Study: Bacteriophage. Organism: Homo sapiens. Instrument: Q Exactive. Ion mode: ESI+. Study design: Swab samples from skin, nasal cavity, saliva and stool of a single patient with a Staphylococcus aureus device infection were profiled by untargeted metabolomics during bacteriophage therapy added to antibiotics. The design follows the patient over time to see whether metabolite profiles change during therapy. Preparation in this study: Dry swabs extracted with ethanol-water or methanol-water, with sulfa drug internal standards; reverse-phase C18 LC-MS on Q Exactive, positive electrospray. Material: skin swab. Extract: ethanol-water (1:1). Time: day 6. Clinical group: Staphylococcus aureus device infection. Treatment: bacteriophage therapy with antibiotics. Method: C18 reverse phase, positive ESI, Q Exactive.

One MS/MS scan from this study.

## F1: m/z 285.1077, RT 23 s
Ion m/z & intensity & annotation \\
139.050 & 100 & C6H7N2O2+ \\
285.109 & 64 & C12H17N2O6+ (precursor) \\
253.082 & 29 & C11H13N2O5+ (loss of CH4O) \\
267.098 & 29 & C12H15N2O5+ (loss of H2O) \\
110.071 & 15 &  \\
121.040 & 15 & C6H5N2O+ \\
253.119 & 13 &  \\
156.077 & 11 &  \\
235.072 & 10 & C11H11N2O4+ (loss of CH6O2) \\
69.034 & 8 & C4H5O+ \\
97.065 & 8 & C6H9O+ \\
164.070 & 8 & C9H10NO2+ \\
152.057 & 5 &  \\
70.065 & 5 & C4H8N+ \\
Annotation?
Composition C12H17N2O6+; not identified further.
